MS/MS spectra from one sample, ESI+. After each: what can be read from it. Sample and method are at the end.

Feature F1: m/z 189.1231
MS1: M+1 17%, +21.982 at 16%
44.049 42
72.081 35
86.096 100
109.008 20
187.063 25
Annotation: Composition C8H17N2O3+; not identified further. May be an in-source fragment. Eluted at 10.4 min. CE 50.
Annotated peaks: 44.049: C2H6N+; 72.081: C4H10N+; 86.096: C5H12N+

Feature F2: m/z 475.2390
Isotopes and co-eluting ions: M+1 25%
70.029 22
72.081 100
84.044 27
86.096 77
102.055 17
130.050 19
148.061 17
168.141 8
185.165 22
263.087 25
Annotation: Ion C20H35N4O9+, likely [M+H]+ of C20H34N4O9; structure open. Class: Polypeptides. Eluted at 10.4 min. CE 50.
Annotated peaks: 70.029: C3H4NO+; 72.081: C4H10N+; 84.044: C4H6NO+; 86.096: C5H12N+; 102.055: C4H8NO2+; 130.050: C5H8NO3+; 148.061: C5H10NO4+; 185.165: C10H21N2O+; 263.087: C9H15N2O7+

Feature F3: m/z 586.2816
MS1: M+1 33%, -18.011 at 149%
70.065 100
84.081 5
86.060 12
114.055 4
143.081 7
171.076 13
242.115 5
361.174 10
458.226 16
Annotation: Ion C24H40N7O10+, likely [M+H]+ of C24H39N7O10; structure open. Eluted at 10.4 min. CE 50.
Annotated peaks: 70.065: C4H8N+; 84.081: C5H10N+; 86.060: C4H8NO+; 114.055: C5H8NO2+; 143.081: C6H11N2O2+; 171.076: C7H11N2O3+; 242.115: C11H12N7+

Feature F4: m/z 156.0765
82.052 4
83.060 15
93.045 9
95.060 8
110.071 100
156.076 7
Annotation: histidine, C6H9N3O2, [M+H]+, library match (level 2). SMILES C(c1cnc[nH]1)C(N)C(=O)O. Eluted at 10.4 min. CE 50.
Annotated peaks: 83.060: C4H7N2+ from *Cc1cnc[nH]1; 93.045: C5H5N2+; 95.060: C5H7N2+; 110.071: C5H8N3+ histidine immonium; 156.076: precursor

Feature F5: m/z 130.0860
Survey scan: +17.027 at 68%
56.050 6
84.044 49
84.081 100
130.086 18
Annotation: Composition C6H12NO2+; not identified further. May be an in-source fragment. Eluted at 10.4 min. CE 50.
Annotated peaks: 56.050: C3H6N+; 84.044: C4H6NO+; 84.081: C5H10N+; 130.086: precursor

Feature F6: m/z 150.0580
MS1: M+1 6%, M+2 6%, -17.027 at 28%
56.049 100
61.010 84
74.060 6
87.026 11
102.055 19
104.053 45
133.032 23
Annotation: Neutral formula C5H11NO2S ([M+H]+); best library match Methionine, SMILES CSCCC(N)C(=O)O. Belongs to Organic acids and derivatives > Carboxylic acids and derivatives. Eluted at 10.4 min. CE 50.
Annotated peaks: 56.049: C3H6N+; 61.010: C2H5S+; 74.060: C3H8NO+; 87.026: C4H7S+; 102.055: C4H8NO2+; 104.053: C4H10NS+; 133.032: C5H9O2S+

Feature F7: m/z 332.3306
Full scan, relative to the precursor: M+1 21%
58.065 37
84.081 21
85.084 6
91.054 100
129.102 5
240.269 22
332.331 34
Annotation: Composition C23H42N+; not identified further. Class: Benzene and substituted derivatives. Eluted at 10.4 min. CE 50.
Annotated peaks: 58.065: C3H8N+; 84.081: C5H10N+; 91.054: C7H7+; 240.269: C16H34N+; 332.331: precursor

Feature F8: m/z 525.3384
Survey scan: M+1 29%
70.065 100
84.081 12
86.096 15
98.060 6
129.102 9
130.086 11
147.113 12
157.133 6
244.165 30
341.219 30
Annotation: Ion C25H45N6O6+, likely [M+H]+ of C25H44N6O6; structure open. Class: Polypeptides. Eluted at 10.4 min. CE 50.
Chance of each structure for C25H44N6O6 [M+H]+: CCC(C)C(NC(=O)C(C)N)C(=O)N1CCCC1C(=O)N1CCCC1C(=O)NC(CCCCN)C(=O)O (in silico) (15%); CC(C)CC(NC(=O)C(C)N)C(=O)N1CCCC1C(=O)N1CCCC1C(=O)NC(CCCCN)C(=O)O (in silico) (9%); other (76%)
Annotated peaks: 70.065: C4H8N+; 84.081: C5H10N+; 86.096: C5H12N+; 98.060: C5H8NO+; 129.102: C6H13N2O+; 130.086: C6H12NO2+; 147.113: C6H15N2O2+; 157.133: C8H17N2O+; 244.165: C11H22N3O3+; 341.219: C16H29N4O4+

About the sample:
Species: Escherichia coli
Acquired on: Thermo Orbitrap Exploris 240
Treatment: untreated growth control
Material: culture supernatant
Strain: clinical isolate
Time: 2 h
Run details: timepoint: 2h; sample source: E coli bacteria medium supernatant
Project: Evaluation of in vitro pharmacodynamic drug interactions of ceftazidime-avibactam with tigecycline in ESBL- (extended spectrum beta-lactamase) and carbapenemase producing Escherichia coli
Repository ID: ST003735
